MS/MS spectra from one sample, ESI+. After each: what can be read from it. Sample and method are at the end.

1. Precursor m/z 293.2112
dominant, above 30% of base peak:
275.2006 [C18H27O2+ loss of H2O]
intermediate, 10-30%:
107.0856 [C8H11+] / 163.1118 [C11H15O+] / 247.2056 [C17H27O+ loss of CH2O2] / 293.2106 [precursor]
minor, below 10%:
79.0544 [C6H7+] / 81.0701 [C6H9+] / 93.0699 [C7H9+] / 95.0856 [C7H11+] / 109.1012 [C8H13+] / 119.0856 [C9H11+] / 121.1012 [C9H13+] / 133.1012 [C10H13+] / 135.1169 [C10H15+] / 137.0961 [C9H13O+] / 145.1013 [C11H13+] / 147.1168 [C11H15+] / 149.0962 [C10H13O+] / 151.1117 [C10H15O+] / 159.1169 [C12H15+] / 177.1275 [C12H17O+] / 257.1898 [C18H25O+ loss of 2 H2O]
ID: The ion is C18H29O3+. Eluted at 8.2 min.

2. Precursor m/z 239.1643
dominant, above 30% of base peak:
81.0701 [C6H9+] / 89.0598 / 93.0700 [C7H9+] / 95.0856 [C7H11+] / 105.0700 [C8H9+] / 107.0857 [C8H11+] / 109.1013 [C8H13+] / 119.0856 [C9H11+] / 123.0805 [C8H11O+] / 133.1012 [C10H13+] / 161.0963 [C11H13O+ loss of C3H10O2] / 161.1327 [C12H17+ loss of C2H6O3] / 179.1068 [C11H15O2+ loss of C3H8O] / 193.1586 [C13H21O+ loss of CH2O2] / 221.1536 [C14H21O2+ loss of H2O]
intermediate, 10-30%:
105.0335 / 121.1012 [C9H13+] / 137.0598 [C8H9O2+] / 137.0959 [C9H13O+] / 175.1482 [C13H19+ loss of CH2O2 + H2O] / 179.1429 [C12H19O+ loss of C2H4O2] / 189.1638
ID: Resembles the [M+H-H2O]+ spectrum of 5-hydroxyculmorin (CC1(C)C(O)CCC2(C)C3C(O)CC2(C)C(O)C31, m/z 237.1849); the precursor differs by +O -CH2. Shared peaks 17, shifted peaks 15. Ion formula C14H23O3+. The scaffold is a hypothesis. Eluted at 8.2 min.

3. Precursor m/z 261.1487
dominant, above 30% of base peak:
99.0805 / 201.1273 [C14H17O+ loss of C2H4O2] / 243.1383 [C16H19O2+ loss of H2O] / 261.1493 [precursor]
intermediate, 10-30%:
95.0856 [C7H11+] / 105.0699 [C8H9+] / 107.0857 [C8H11+] / 119.0855 [C9H11+] / 121.0285 / 131.0856 [C10H11+] / 133.1013 [C10H13+] / 139.0389 / 145.1012 [C11H13+] / 159.0805 [C11H11O+] / 159.1171 [C12H15+] / 173.0960 [C12H13O+ loss of C4H8O2] / 173.1323 [C13H17+ loss of C3H4O3] / 187.1120 [C13H15O+ loss of C3H6O2] / 201.0910 [C13H13O2+ loss of C3H8O] / 215.1074 [C14H15O2+ loss of C2H6O] / 215.1433 [C15H19O+ loss of CH2O2] / 243.1012
ID: Level 3: related to the [M+H]+ ion of parthenolide, C=C1C(=O)OC2C1CCC(C)=CCCC1(C)OC21, with +C (+12.0000 Da). 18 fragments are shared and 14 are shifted. That gives C16H20O3 ([M+H]+). The scaffold is a hypothesis. Eluted at 8.3 min.

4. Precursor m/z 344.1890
dominant, above 30% of base peak:
107.0492 [C7H7O+] / 185.0268 [C8H9O3S+] / 309.1520 [C17H25O3S+ loss of H2O + NH3]
intermediate, 10-30%:
121.0648 [C8H9O+] / 147.0805 [C10H11O+] / 225.0581 / 327.1626 [C17H27O4S+ loss of NH3]
minor, below 10%:
81.0701 / 83.0857 [C6H11+] / 95.0856 / 97.1013 [C7H13+] / 111.1168 [C8H15+] / 131.0856 [C10H11+] / 133.0648 [C9H9O+] / 144.0934 / 161.0962 [C11H13O+] / 171.0111 [C7H7O3S+] / 197.0266 / 199.0424 [C9H11O3S+] / 211.0424 / 213.0579
ID: Best ion formula, uncertain: C17H30NO4S+. Eluted at 8.4 min.

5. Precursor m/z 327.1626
dominant, above 30% of base peak:
107.0492 [C7H7O+] / 121.0648 [C8H9O+] / 185.0268 [C8H9O3S+] / 309.1516 [C17H25O3S+ loss of H2O]
intermediate, 10-30%:
81.0700 [C6H9+] / 83.0856 [C6H11+] / 95.0856 [C7H11+] / 97.1013 [C7H13+] / 105.0699 [C8H9+] / 111.1169 [C8H15+] / 131.0856 [C10H11+] / 133.0648 [C9H9O+] / 147.0805 [C10H11O+] / 161.0962 [C11H13O+] / 171.0111 [C7H7O3S+] / 199.0424 [C9H11O3S+] / 225.0580 [C11H13O3S+] / 327.1622 [precursor]
minor, below 10%:
91.0542 [C7H7+] / 93.0700 [C7H9+] / 119.0857 [C9H11+] / 145.1011 [C11H13+]
ID: Best ion formula, uncertain: C17H27O4S+. Eluted at 8.5 min.

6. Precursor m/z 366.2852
dominant, above 30% of base peak:
99.0805 [C6H11O+] / 115.0754 [C6H11O2+] / 157.1224 [C9H17O2+] / 331.1909
intermediate, 10-30%:
81.0701 [C6H9+] / 97.0648 [C6H9O+] / 117.0910 [C6H13O2+] / 143.0856 [C11H11+] / 285.1851 / 303.1958 / 313.1801 / 331.1539 / 349.1640 / 349.2017 / 349.2588 [C18H37O6+ loss of NH3]
minor, below 10%:
101.0960 [C6H13O+] / 107.0856 [C8H11+] / 109.1012 [C8H13+] / 119.0855 [C9H11+] / 133.1010 [C10H13+] / 175.1333 [C9H19O3+] / 303.1592
ID: Likely formula C18H36O6 ([M+NH4]+, ion C18H40NO6+). Eluted at 8.5 min.

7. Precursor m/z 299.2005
dominant, above 30% of base peak:
143.0856 [C11H11+] / 299.2005 [precursor]
intermediate, 10-30%:
81.0700 [C6H9+] / 91.0542 [C7H7+] / 93.0700 [C7H9+] / 95.0856 [C7H11+] / 105.0700 [C8H9+] / 107.0856 [C8H11+] / 117.0698 [C9H9+] / 119.0855 [C9H11+] / 129.0699 [C10H9+] / 131.0856 [C10H11+] / 133.1012 [C10H13+] / 145.1012 [C11H13+] / 157.1013 [C12H13+] / 159.1169 [C12H15+] / 169.1013 [C13H13+] / 171.1169 [C13H15+] / 183.1168 [C14H15+] / 185.1324 [C14H17+] / 197.1328 [C15H17+] / 281.1898 [C20H25O+ loss of H2O]
ID: The ion is C20H27O2+. Eluted at 8.6 min.

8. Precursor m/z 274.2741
dominant, above 30% of base peak:
274.2754 [precursor]
minor, below 10%:
81.0701 [C6H9+] / 88.0758 [C4H10NO+] / 95.0856 [C7H11+] / 99.0805 [C6H11O+] / 102.0914 [C5H12NO+] / 106.0863 [C4H12NO2+] / 109.1013 [C8H13+] / 119.0858 / 123.0809 / 141.0909 / 151.1481 / 161.1325 / 175.1485 / 193.1588 / 207.1382 / 221.1535 / 225.1485 / 229.1626 / 239.1643 / 256.2636 [C16H34NO+ loss of H2O] / 257.1746
ID: The ion is C16H36NO2+. Eluted at 8.6 min.
Possible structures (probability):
  Palmitic acid, CCCCCCCCCCCCCCCC(=O)O as [M+NH4]+: 30%
  Lauryldiethanolamine, CCCCCCCCCCCCN(CCO)CCO as [M+H]+: 6%
  none of these: 64%

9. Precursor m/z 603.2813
dominant, above 30% of base peak:
150.0915 [C9H12NO+] / 436.1868 [C24H26N3O5+] / 448.1869 [C25H26N3O5+]
intermediate, 10-30%:
585.2711 [C33H37N4O6+ loss of H2O]
minor, below 10%:
122.0603 / 122.0966 [C8H12N+] / 225.1962 / 327.1339 [C18H19N2O4+] / 408.1916 [C23H26N3O4+] / 418.1758 [C24H24N3O4+] / 430.1762 [C25H24N3O4+] / 454.1966 [C24H28N3O6+] / 567.2601 / 603.2815 [precursor]
ID: Likely formula C33H38N4O7 ([M+H]+, ion C33H39N4O7+). Likely class: Tetrapyrroles and derivatives. Eluted at 8.6 min.
Possible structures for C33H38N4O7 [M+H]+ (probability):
  CCc1c(Cc2[nH]c3c(c2C)C(=O)CC3=C2N=C(C=C3NC(=O)C(C(O)CO)=C3C)C(C)C2CCC(=O)O)[nH]c(C=O)c1C (in silico): 15%
  none of these: 85%

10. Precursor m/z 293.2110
dominant, above 30% of base peak:
275.2007 [C18H27O2+ loss of H2O]
intermediate, 10-30%:
107.0856 [C8H11+] / 135.1169 [C10H15+] / 147.1168 [C11H15+] / 149.0962 [C10H13O+] / 151.1118 [C10H15O+] / 163.1118 [C11H15O+] / 247.2057 [C17H27O+ loss of CH2O2] / 293.2100 [precursor]
minor, below 10%:
81.0701 [C6H9+] / 95.0855 [C7H11+] / 119.0856 [C9H11+] / 121.1012 [C9H13+] / 123.0805 [C8H11O+] / 133.1012 [C10H13+] / 145.1013 [C11H13+] / 159.1168 [C12H15+] / 173.1326 [C13H17+] / 175.1482 [C13H19+] / 177.1275 [C12H17O+] / 257.1901 [C18H25O+ loss of 2 H2O] / 275.1662
ID: The ion is C18H29O3+. Eluted at 8.6 min.

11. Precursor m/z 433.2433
dominant, above 30% of base peak:
111.0441 [C6H7O2+] / 128.0707 / 129.0548 [C6H9O3+] / 135.0805 [C9H11O+] / 143.0705 [C7H11O3+] / 161.0811 [C7H13O4+] / 188.0920 / 201.1121 [C10H17O4+] / 215.1278 [C11H19O4+]
intermediate, 10-30%:
83.0493 [C5H7O+] / 85.0650 [C5H9O+] / 95.0855 [C7H11+] / 97.0649 [C6H9O+] / 101.0599 [C5H9O2+] / 112.0758 / 115.0755 [C6H11O2+] / 119.0856 [C9H11+] / 127.0753 [C7H11O2+] / 147.0653 [C6H11O4+] / 183.1017 [C10H15O3+]
minor, below 10%:
109.0650 [C7H9O+] / 121.1012 [C9H13+]
ID: The ion is C21H37O9+. Eluted at 8.9 min.

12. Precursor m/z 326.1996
dominant, above 30% of base peak:
228.2323 [C14H30NO+ loss of H2O4S]
intermediate, 10-30%:
81.0701 [C6H9+] / 95.0856 [C7H11+] / 109.1012 [C8H13+] / 140.0012 [C2H6NO4S+] / 198.2216 [C13H28N+] / 210.2217 / 308.1893 [C14H30NO4S+ loss of H2O] / 326.2008 [precursor]
minor, below 10%:
83.0857 [C6H11+] / 93.0699 / 97.1012 [C7H13+] / 107.0856 / 123.1168 [C9H15+] / 137.0600 / 231.1381 / 246.2427 [C14H32NO2+ loss of SO3] / 291.1589 / 291.1945 / 309.1690
ID: Likely formula C14H31NO5S ([M+H]+, ion C14H32NO5S+). Eluted at 8.9 min.

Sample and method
Source given for the study: environmental samples
Acquired on: Q Exactive
Study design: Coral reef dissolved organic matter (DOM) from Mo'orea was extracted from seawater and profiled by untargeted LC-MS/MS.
Setting: coral reef, Mo'orea
Material: seawater DOM (PPL extract)
Method: Q Exactive LC-MS/MS, PPL extract
Study: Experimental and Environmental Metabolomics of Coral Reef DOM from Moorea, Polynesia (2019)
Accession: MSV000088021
